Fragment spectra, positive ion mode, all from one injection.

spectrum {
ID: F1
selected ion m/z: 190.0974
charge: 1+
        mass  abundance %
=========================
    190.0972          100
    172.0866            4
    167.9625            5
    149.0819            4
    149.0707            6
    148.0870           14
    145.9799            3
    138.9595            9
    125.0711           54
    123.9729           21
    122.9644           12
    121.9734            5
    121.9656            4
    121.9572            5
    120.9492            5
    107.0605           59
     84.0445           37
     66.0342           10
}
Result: Ion C10H12N3O+, likely [M+H]+ of C10H11N3O; structure open. Confidence 0.92. Retention 6.3 min.
Annotated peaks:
190.0972: C10H12N3O+ (precursor)
172.0866: C10H10N3+ (H2O lost)
149.0707: C8H9N2O+ (C2H3N lost)
148.0870: C8H10N3+ (C2H2O lost)
125.0711: C6H9N2O+ (C4H3N lost)
107.0605: C6H7N2+ (C4H5NO lost)
84.0445: C4H6NO+
66.0342: C4H4N+
Ranked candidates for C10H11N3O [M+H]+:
Cc1cc(C)n2c(=O)cc(C)nc2n1 (in silico) 20%
other 80%

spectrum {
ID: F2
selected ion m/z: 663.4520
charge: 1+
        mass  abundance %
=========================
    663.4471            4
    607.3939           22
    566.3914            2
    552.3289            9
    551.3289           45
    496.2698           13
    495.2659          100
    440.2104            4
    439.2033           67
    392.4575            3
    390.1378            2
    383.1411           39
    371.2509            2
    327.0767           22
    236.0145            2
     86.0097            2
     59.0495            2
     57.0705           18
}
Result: Ion formula C42H64O4P+; adduct and structure open. Class: Organic phosphoric acids and derivatives. Confidence 0.95. Retention 7.5 min.
Annotated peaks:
663.4471: C42H64O4P+ (precursor)
607.3939: C38H56O4P+ (C4H8 lost)
551.3289: C34H48O4P+
495.2659: C30H40O4P+
439.2033: C26H32O4P+
383.1411: C22H24O4P+
57.0705: C4H9+

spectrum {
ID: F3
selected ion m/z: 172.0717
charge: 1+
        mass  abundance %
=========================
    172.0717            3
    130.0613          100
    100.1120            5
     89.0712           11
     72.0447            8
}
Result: Ion C6H10N3O3+, likely [M+H]+ of C6H9N3O3; structure open. Confidence 0.90. Retention 6.7 min.
Annotated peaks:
172.0717: C6H10N3O3+ (precursor)
130.0613: C4H8N3O2+ (C2H2O lost)
89.0712: C3H9N2O+ (C3HNO2 lost)
72.0447: C3H6NO+
Ranked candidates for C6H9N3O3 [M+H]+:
1-[2-(nitromethylidene)imidazolidin-1-yl]ethanone, CC(=O)N1CCNC1=C[N+](=O)[O-] 11%
other 89%

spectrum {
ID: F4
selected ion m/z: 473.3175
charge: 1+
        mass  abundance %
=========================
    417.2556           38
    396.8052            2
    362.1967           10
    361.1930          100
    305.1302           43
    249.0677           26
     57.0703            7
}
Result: Ion C29H46O3P+, likely [M+H]+ of C29H45O3P; structure open. Confidence 0.93. Retention 6.1 min.
Annotated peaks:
417.2556: C25H38O3P+ (C4H8 lost)
361.1930: C21H30O3P+
305.1302: C17H22O3P+
249.0677: C13H14O3P+
57.0703: C4H9+
Ranked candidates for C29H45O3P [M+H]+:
CC(C)(C)c1ccc(OP(C)(=O)Oc2ccc(C(C)(C)C)cc2C(C)(C)C)c(C(C)(C)C)c1 25%
bis(2,4-ditert-butylphenyl) methyl phosphite, COP(Oc1ccc(C(C)(C)C)cc1C(C)(C)C)Oc1ccc(C(C)(C)C)cc1C(C)(C)C 14%
Cc1cc(C(C)(C)C)c(OP(O)Oc2ccc(C(C)(C)C)cc2C(C)(C)C)c(C(C)(C)C)c1 11%
other 50%

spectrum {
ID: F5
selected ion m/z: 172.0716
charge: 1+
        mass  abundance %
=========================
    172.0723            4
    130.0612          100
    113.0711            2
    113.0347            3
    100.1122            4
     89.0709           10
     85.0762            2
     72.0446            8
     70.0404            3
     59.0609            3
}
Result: Ion C6H10N3O3+, likely [M+H]+ of C6H9N3O3; structure open. Confidence 0.98. Retention 7.4 min.
Annotated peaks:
172.0723: C6H10N3O3+ (precursor)
130.0612: C4H8N3O2+ (C2H2O lost)
89.0709: C3H9N2O+ (C3HNO2 lost)
72.0446: C3H6NO+
Ranked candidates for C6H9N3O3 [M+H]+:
CC(=O)NC1CNC(=O)NC1=O (in silico) 9%
N-(4-methyl-2,5-dioxoimidazolidin-4-yl)acetamide, CC(=O)NC1(C)NC(=O)NC1=O 8%
N-[(2,5-dioxoimidazolidin-4-yl)methyl]acetamide, CC(=O)NCC1NC(=O)NC1=O 7%
N-(3-methyl-2,5-dioxoimidazolidin-4-yl)acetamide, CC(=O)NC1C(=O)NC(=O)N1C 5%
other 71%

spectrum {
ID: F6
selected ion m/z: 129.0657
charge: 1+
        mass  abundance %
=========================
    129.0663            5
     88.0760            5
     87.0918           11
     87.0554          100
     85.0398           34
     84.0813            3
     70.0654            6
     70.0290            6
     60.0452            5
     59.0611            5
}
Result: Ion formula C5H9N2O2+; adduct and structure open. Confidence 1.00. Retention 7.4 min.
Annotated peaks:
129.0663: C5H9N2O2+ (precursor)
87.0554: C3H7N2O+ (C2H2O lost)
85.0398: C3H5N2O+ (C2H4O lost)
70.0654: C4H8N+ (CHNO2 lost)
70.0290: C3H4NO+ (C2H5NO lost)
60.0452: C2H6NO+ (C3H3NO lost)
59.0611: C2H7N2+ (C3H2O2 lost)

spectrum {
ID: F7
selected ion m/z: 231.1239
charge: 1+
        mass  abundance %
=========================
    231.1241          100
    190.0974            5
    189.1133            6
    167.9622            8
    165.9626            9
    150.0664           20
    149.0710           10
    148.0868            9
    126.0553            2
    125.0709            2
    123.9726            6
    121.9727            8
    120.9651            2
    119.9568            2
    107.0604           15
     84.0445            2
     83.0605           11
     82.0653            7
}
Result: Ion C12H15N4O+, likely [M+H]+ of C12H14N4O; structure open. Confidence 0.95. Retention 6.3 min.
Annotated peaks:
231.1241: C12H15N4O+ (precursor)
190.0974: C10H12N3O+ (C2H3N lost)
189.1133: C10H13N4+ (C2H2O lost)
150.0664: C7H8N3O+ (C5H7N lost)
149.0710: C8H9N2O+ (C4H6N2 lost)
148.0868: C8H10N3+ (C4H5NO lost)
125.0709: C6H9N2O+
107.0604: C6H7N2+
84.0445: C4H6NO+
83.0605: C4H7N2+
82.0653: C5H8N+
Ranked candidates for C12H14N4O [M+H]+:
Cc1cc(-n2c(C)nc(C)cc2=O)nc(C)n1 (in silico) 6%
Cc1cc(N2N=C(C3CC3)CC2=O)nc(C)n1 4%
other 90%

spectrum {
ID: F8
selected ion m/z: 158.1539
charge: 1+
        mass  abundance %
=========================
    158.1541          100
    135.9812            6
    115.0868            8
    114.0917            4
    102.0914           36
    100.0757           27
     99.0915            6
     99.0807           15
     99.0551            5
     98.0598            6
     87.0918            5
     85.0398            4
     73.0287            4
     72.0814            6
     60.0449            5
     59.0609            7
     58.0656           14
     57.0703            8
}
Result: Ion formula C9H20NO+; adduct and structure open. Confidence 0.98. Retention 6.0 min.
Annotated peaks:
158.1541: C9H20NO+ (precursor)
114.0917: C6H12NO+ (C3H8 lost)
102.0914: C5H12NO+ (C4H8 lost)
100.0757: C5H10NO+ (C4H10 lost)
99.0807: C6H11O+ (C3H9N lost)
72.0814: C4H10N+ (C5H10O lost)
60.0449: C2H6NO+ (C7H14 lost)
58.0656: C3H8N+
57.0703: C4H9+

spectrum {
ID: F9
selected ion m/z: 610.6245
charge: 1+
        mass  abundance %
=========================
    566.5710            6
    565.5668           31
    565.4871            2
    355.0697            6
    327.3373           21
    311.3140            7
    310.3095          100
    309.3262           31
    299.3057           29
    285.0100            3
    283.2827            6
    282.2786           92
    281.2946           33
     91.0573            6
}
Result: Ion formula C38H80N3O2+; adduct and structure open. Another ion of the same compound would help confirm this. Confidence 0.94. Retention 7.3 min.
Annotated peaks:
565.5668: C36H73N2O2+ (C2H7N lost)
327.3373: C20H43N2O+
310.3095: C20H40NO+
309.3262: C20H41N2+
299.3057: C18H39N2O+
282.2786: C18H36NO+
281.2946: C18H37N2+

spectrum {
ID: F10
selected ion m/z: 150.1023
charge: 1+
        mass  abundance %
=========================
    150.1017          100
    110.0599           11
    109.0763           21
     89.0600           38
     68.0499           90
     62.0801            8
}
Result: Ion formula C8H12N3+; adduct and structure open. Confidence 0.98. Retention 6.4 min.
Annotated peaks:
150.1017: C8H12N3+ (precursor)
109.0763: C6H9N2+ (C2H3N lost)
68.0499: C4H6N+ (C4H6N2 lost)

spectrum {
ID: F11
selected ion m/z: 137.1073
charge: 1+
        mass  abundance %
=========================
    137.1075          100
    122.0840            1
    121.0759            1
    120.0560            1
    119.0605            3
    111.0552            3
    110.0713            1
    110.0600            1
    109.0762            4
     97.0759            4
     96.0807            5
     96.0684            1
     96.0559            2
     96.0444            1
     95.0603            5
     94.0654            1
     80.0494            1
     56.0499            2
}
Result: Ion formula C8H13N2+; adduct and structure open. Confidence 1.00. Retention 7.4 min.
Annotated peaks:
137.1075: C8H13N2+ (precursor)
122.0840: C7H10N2+•
121.0759: C7H9N2+ (CH4 lost)
109.0762: C6H9N2+ (C2H4 lost)
97.0759: C5H9N2+ (C3H4 lost)
96.0807: C6H10N+ (C2H3N lost)
95.0603: C5H7N2+ (C3H6 lost)
94.0654: C6H8N+ (C2H5N lost)
80.0494: C5H6N+ (C3H7N lost)
56.0499: C3H6N+ (C5H7N lost)

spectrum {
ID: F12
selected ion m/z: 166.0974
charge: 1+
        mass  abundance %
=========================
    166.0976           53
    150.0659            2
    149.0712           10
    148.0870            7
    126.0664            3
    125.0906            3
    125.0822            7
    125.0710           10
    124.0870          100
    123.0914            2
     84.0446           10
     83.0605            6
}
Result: Ion formula C8H12N3O+; adduct and structure open. Confidence 0.99. Retention 6.0 min.
Annotated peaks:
166.0976: C8H12N3O+ (precursor)
149.0712: C8H9N2O+ (NH3 lost)
148.0870: C8H10N3+ (H2O lost)
125.0710: C6H9N2O+ (C2H3N lost)
124.0870: C6H10N3+ (C2H2O lost)
84.0446: C4H6NO+ (C4H6N2 lost)
83.0605: C4H7N2+ (C4H5NO lost)

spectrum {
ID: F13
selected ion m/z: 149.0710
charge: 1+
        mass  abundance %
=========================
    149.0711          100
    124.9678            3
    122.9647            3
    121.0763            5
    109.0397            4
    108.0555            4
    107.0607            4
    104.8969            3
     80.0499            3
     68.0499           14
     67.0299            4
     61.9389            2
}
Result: Ion formula C8H9N2O+; adduct and structure open. Confidence 1.00. Retention 7.2 min.
Annotated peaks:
149.0711: C8H9N2O+ (precursor)
121.0763: C7H9N2+ (CO lost)
109.0397: C5H5N2O+ (C3H4 lost)
107.0607: C6H7N2+ (C2H2O lost)
80.0499: C5H6N+ (C3H3NO lost)
68.0499: C4H6N+ (C4H3NO lost)
67.0299: C3H3N2+ (C5H6O lost)

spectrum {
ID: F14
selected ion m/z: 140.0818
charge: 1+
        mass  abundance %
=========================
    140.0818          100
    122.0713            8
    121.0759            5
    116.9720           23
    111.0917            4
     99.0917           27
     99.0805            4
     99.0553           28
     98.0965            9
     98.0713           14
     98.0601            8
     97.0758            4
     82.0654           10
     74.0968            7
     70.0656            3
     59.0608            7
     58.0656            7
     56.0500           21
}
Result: Ion formula C6H10N3O+; adduct and structure open. Confidence 0.99. Retention 5.9 min.
Annotated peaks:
140.0818: C6H10N3O+ (precursor)
122.0713: C6H8N3+ (H2O lost)
99.0553: C4H7N2O+ (C2H3N lost)
98.0713: C4H8N3+ (C2H2O lost)
98.0601: C5H8NO+ (CH2N2 lost)
97.0758: C5H9N2+ (HNCO lost)
82.0654: C5H8N+ (CH2N2O lost)
70.0656: C4H8N+ (C2H2N2O lost)
59.0608: C2H7N2+ (C4H3NO lost)
58.0656: C3H8N+ (C3H2N2O lost)
56.0500: C3H6N+ (C3H4N2O lost)

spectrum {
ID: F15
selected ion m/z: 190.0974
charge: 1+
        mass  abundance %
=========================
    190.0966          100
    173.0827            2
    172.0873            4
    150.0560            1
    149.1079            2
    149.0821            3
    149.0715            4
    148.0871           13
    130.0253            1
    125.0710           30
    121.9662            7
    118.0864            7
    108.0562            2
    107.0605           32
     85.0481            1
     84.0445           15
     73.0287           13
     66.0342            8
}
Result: Ion formula C10H12N3O+; adduct and structure open. Confidence 0.99. Retention 5.9 min.
Annotated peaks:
190.0966: C10H12N3O+ (precursor)
172.0873: C10H10N3+ (H2O lost)
149.0715: C8H9N2O+ (C2H3N lost)
148.0871: C8H10N3+ (C2H2O lost)
125.0710: C6H9N2O+ (C4H3N lost)
108.0562: C5H6N3+ (C5H6O lost)
107.0605: C6H7N2+ (C4H5NO lost)
84.0445: C4H6NO+
66.0342: C4H4N+

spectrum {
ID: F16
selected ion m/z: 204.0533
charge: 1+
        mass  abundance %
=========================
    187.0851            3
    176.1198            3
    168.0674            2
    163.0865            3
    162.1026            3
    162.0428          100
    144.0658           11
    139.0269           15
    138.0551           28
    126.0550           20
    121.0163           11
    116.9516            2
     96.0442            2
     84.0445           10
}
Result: Ion formula C8H11KN3O+; adduct and structure open. Another ion of the same compound would help confirm this. Confidence 0.95. Retention 7.4 min.
Annotated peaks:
162.0428: C6H9KN3+ (C2H2O lost)
139.0269: C4H8KN2O+ (C4H3N lost)
121.0163: C4H6KN2+ (C4H5NO lost)
84.0445: C4H6NO+

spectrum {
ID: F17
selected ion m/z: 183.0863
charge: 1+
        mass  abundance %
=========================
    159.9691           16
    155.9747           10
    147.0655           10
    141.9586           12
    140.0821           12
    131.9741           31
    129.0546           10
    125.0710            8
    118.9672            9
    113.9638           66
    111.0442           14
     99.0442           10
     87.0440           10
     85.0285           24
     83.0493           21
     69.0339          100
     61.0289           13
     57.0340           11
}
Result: Ion C6H15O6+, likely [M+H]+ of C6H14O6; structure open. Confidence 0.99. Retention 6.0 min.
Annotated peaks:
147.0655: C6H11O4+ (2 H2O lost)
129.0546: C6H9O3+ (3 H2O lost)
111.0442: C6H7O2+ (H8O4 lost)
99.0442: C5H7O2+ (CH8O4 lost)
87.0440: C4H7O2+ (C2H8O4 lost)
85.0285: C4H5O2+ (C2H10O4 lost)
83.0493: C5H7O+
69.0339: C4H5O+
61.0289: C2H5O2+
57.0340: C3H5O+
Ranked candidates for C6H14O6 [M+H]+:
Mannitol, OCC(O)C(O)C(O)C(O)CO 47%
other 53%

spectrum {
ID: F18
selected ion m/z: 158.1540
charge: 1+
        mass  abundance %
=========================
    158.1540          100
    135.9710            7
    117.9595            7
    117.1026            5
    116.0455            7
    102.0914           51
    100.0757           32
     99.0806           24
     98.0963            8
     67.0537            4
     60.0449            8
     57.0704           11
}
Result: Ion C9H20NO+, likely [M+H]+ of C9H19NO; structure open. Confidence 0.92. Retention 6.8 min.
Annotated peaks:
158.1540: C9H20NO+ (precursor)
102.0914: C5H12NO+ (C4H8 lost)
100.0757: C5H10NO+ (C4H10 lost)
99.0806: C6H11O+ (C3H9N lost)
98.0963: C6H12N+ (C3H8O lost)
67.0537: C5H7+ (C4H13NO lost)
60.0449: C2H6NO+ (C7H14 lost)
57.0704: C4H9+
Ranked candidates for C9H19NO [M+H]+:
N,N-dibutylformamide, CCCCN(C=O)CCCC 8%
N-heptylacetamide, CCCCCCCNC(C)=O 5%
3-methyl-N-propylpentanamide, CCCNC(=O)CC(C)CC 5%
other 82%

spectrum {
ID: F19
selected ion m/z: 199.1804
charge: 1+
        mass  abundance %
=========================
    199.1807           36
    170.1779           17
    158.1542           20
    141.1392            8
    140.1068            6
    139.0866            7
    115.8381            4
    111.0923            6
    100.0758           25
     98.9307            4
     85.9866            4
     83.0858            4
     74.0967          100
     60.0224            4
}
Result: Ion C11H23N2O+, likely [M+H]+ of C11H22N2O; structure open. Confidence 0.85. Retention 6.0 min.
Annotated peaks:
199.1807: C11H23N2O+ (precursor)
158.1542: C9H20NO+ (C2H3N lost)
141.1392: C8H17N2+ (C3H6O lost)
140.1068: C8H14NO+ (C3H9N lost)
111.0923: C6H11N2+ (C5H12O lost)
100.0758: C5H10NO+ (C6H13N lost)
74.0967: C4H12N+
Ranked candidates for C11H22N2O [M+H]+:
3-cyclohexyl-1,1-diethylurea, CCN(CC)C(=O)NC1CCCCC1 36%
other 64%

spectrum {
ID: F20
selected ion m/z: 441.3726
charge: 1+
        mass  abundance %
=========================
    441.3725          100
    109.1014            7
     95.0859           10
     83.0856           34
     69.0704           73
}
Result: Ion formula C30H49O2+; adduct and structure open. Confidence 1.00. Retention 6.3 min.
Annotated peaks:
441.3725: C30H49O2+ (precursor)
109.1014: C8H13+
95.0859: C7H11+
83.0856: C6H11+
69.0704: C5H9+
Ranked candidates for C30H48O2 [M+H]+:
kansenone, CC(C)=CCCC(C)C1CCC2(C)C3=C(CCC12C)C1(C)CCC(O)C(C)(C)C1CC3=O 14%
C=CCC(C)(C)CCCC(C)C1CCC2C3C(=O)C=C4CC(O)CCC4(C)C3CCC12C 7%
CC(C)CCCC(C)C1CCC2(C)C3=C(C(=O)CC12C)C1(C)CCC(=O)C(C)(C)C1CC3 3%
other 76%

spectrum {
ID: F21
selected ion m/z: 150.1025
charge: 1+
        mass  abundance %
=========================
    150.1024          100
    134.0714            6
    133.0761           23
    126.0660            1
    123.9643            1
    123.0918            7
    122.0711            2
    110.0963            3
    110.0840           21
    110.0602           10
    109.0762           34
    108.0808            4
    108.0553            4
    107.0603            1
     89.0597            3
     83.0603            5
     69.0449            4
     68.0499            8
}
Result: Ion formula C8H12N3+; adduct and structure open. Confidence 1.00. Retention 7.4 min.
Annotated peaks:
150.1024: C8H12N3+ (precursor)
134.0714: C7H8N3+ (CH4 lost)
133.0761: C8H9N2+ (NH3 lost)
123.0918: C7H11N2+ (HCN lost)
122.0711: C6H8N3+ (C2H4 lost)
110.0963: C7H12N+ (CN2 lost)
109.0762: C6H9N2+ (C2H3N lost)
108.0808: C7H10N+ (CH2N2 lost)
108.0553: C5H6N3+ (C3H6 lost)
107.0603: C6H7N2+ (C2H5N lost)
83.0603: C4H7N2+ (C4H5N lost)
69.0449: C3H5N2+ (C5H7N lost)
68.0499: C4H6N+ (C4H6N2 lost)

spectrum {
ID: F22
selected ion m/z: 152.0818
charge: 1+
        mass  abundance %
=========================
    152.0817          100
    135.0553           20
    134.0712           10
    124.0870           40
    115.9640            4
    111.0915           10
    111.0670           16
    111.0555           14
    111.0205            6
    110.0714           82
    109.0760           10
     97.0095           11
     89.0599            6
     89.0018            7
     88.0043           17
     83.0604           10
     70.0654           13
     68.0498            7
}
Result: Ion formula C7H10N3O+; adduct and structure open. Confidence 1.00. Retention 6.0 min.
Annotated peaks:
152.0817: C7H10N3O+ (precursor)
135.0553: C7H7N2O+ (NH3 lost)
134.0712: C7H8N3+ (H2O lost)
124.0870: C6H10N3+ (CO lost)
111.0555: C5H7N2O+ (C2H3N lost)
110.0714: C5H8N3+ (C2H2O lost)
109.0760: C6H9N2+ (HNCO lost)
83.0604: C4H7N2+ (C3H3NO lost)
70.0654: C4H8N+ (C3H2N2O lost)
68.0498: C4H6N+ (C3H4N2O lost)
Ranked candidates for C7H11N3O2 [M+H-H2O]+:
3-amino-4-(1H-imidazol-5-yl)butanoic acid, NC(CC(=O)O)Cc1cnc[nH]1 30%
1-Methyl-L-histidine, Cn1cnc(CC(N)C(=O)O)c1 4%
other 66%

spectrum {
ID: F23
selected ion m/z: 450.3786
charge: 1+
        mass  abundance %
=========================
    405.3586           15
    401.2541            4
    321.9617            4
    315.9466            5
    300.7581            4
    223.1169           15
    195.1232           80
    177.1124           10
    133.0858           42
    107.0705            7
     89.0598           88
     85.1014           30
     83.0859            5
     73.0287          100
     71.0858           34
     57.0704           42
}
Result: Ion C24H52NO6+, likely [M+NH4]+ of C24H48O6; structure open. Confidence 0.98. Retention 5.9 min.
Annotated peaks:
405.3586: C23H49O5+ (CH3NO lost)
223.1169: C9H19O6+
195.1232: C8H19O5+
107.0705: C4H11O3+
85.1014: C6H13+
83.0859: C6H11+
73.0287: C3H5O2+
71.0858: C5H11+
57.0704: C4H9+
Ranked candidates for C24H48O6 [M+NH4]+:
CCCCCCCCCCCCCCCOCCOCCOCCOCCOC=O (in silico) 20%
other 80%

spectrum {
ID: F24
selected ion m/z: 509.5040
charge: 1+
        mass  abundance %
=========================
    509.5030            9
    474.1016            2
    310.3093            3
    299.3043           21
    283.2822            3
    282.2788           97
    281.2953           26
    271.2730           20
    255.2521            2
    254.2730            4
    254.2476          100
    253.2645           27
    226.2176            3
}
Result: Ion C32H65N2O2+, likely [M+H]+ of C32H64N2O2; structure open. Confidence 0.94. Retention 7.3 min.
Annotated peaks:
509.5030: C32H65N2O2+ (precursor)
282.2788: C18H36NO+
281.2953: C18H37N2+
254.2476: C16H32NO+
253.2645: C16H33N2+
Ranked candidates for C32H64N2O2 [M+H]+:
N-[2-(tetradecanoylamino)ethyl]hexadecanamide, CCCCCCCCCCCCCCCC(=O)NCCNC(=O)CCCCCCCCCCCCC 50%
other 50%

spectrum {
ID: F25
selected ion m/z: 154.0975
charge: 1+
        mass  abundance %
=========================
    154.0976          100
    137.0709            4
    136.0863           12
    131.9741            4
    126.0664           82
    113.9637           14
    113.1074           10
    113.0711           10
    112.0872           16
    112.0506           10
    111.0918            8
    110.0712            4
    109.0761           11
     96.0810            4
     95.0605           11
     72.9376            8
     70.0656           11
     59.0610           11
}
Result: Ion C7H12N3O+, likely [M+H]+ of C7H11N3O; structure open. Confidence 0.86. Retention 5.9 min.
Annotated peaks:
154.0976: C7H12N3O+ (precursor)
137.0709: C7H9N2O+ (NH3 lost)
136.0863: C7H10N3+ (H2O lost)
126.0664: C5H8N3O+ (C2H4 lost)
113.0711: C5H9N2O+ (C2H3N lost)
112.0872: C5H10N3+ (C2H2O lost)
112.0506: C4H6N3O+ (C3H6 lost)
111.0918: C6H11N2+ (HNCO lost)
110.0712: C5H8N3+ (C2H4O lost)
109.0761: C6H9N2+ (CH3NO lost)
96.0810: C6H10N+ (CH2N2O lost)
95.0605: C5H7N2+ (C2H5NO lost)
70.0656: C4H8N+ (C3H4N2O lost)
59.0610: C2H7N2+ (C5H5NO lost)
Ranked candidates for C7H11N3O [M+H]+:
N-Acetylhistamine, CC(=O)NCCc1c[nH]cn1 23%
other 77%

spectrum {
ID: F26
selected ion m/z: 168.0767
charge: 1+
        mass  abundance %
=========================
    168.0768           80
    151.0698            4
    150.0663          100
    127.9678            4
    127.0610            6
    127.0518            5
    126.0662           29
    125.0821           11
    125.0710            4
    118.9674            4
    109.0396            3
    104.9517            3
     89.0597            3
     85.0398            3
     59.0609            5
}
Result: Ion C7H10N3O2+, likely [M+H]+ of C7H9N3O2; structure open. Confidence 0.97. Retention 7.3 min.
Annotated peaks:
168.0768: C7H10N3O2+ (precursor)
150.0663: C7H8N3O+ (H2O lost)
126.0662: C5H8N3O+ (C2H2O lost)
125.0710: C6H9N2O+ (HNCO lost)
59.0609: C2H7N2+
Ranked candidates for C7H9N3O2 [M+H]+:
N-(6-methoxypyrimidin-4-yl)acetamide, COc1cc(NC(C)=O)ncn1 6%
CC(=O)c1c(N)nc(C)[nH]c1=O (in silico) 4%
N-(2-methyl-6-oxo-1H-pyrimidin-4-yl)acetamide, CC(=O)Nc1cc(=O)[nH]c(C)n1 (in silico) 3%
other 87%

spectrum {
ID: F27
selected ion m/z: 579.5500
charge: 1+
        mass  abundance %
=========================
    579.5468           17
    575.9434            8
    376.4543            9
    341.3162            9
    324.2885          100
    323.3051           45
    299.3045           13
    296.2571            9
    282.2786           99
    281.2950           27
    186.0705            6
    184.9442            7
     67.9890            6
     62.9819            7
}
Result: Ion C36H71N2O3+, likely [M+H]+ of C36H70N2O3; structure open. Confidence 0.95. Retention 6.6 min.
Annotated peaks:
579.5468: C36H71N2O3+ (precursor)
341.3162: C20H41N2O2+
324.2885: C20H38NO2+
323.3051: C20H39N2O+
299.3045: C18H39N2O+
282.2786: C18H36NO+
281.2950: C18H37N2+
Ranked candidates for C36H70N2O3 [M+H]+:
CCCCCCCCCCCCCCCC(=O)NCCN(C(C)=O)C(=O)CCCCCCCCCCCCCCC (in silico) 22%
other 78%

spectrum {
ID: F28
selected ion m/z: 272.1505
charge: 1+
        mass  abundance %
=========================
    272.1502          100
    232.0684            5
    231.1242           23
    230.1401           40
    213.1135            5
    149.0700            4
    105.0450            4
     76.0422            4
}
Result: Ion formula C14H18N5O+; adduct and structure open. Another ion of the same compound would help confirm this. Confidence 0.97. Retention 7.5 min.
Annotated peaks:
272.1502: C14H18N5O+ (precursor)
231.1242: C12H15N4O+ (C2H3N lost)
230.1401: C12H16N5+ (C2H2O lost)
213.1135: C12H13N4+ (C2H5NO lost)
149.0700: C6H7N5+•
105.0450: C6H5N2+

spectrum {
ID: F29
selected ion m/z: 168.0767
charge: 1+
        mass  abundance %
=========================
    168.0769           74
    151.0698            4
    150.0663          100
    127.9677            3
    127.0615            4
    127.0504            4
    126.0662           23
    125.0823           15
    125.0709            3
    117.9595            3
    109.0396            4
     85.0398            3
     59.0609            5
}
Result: Ion C7H10N3O2+, likely [M+H]+ of C7H9N3O2; structure open. Confidence 0.97. Retention 6.6 min.
Annotated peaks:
168.0769: C7H10N3O2+ (precursor)
150.0663: C7H8N3O+ (H2O lost)
126.0662: C5H8N3O+ (C2H2O lost)
59.0609: C2H7N2+
Ranked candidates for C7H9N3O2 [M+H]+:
N-(6-methoxypyrimidin-4-yl)acetamide, COc1cc(NC(C)=O)ncn1 6%
CC(=O)c1c(N)nc(C)[nH]c1=O (in silico) 4%
N-(2-methyl-6-oxo-1H-pyrimidin-4-yl)acetamide, CC(=O)Nc1cc(=O)[nH]c(C)n1 (in silico) 3%
other 87%

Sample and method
Source given for the study: environmental samples
MS platform: Q Exactive
Preparation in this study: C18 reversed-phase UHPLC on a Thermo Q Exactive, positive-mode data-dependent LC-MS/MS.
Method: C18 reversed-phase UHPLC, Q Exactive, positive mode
Title: EMP 500 Metabolomics
MassIVE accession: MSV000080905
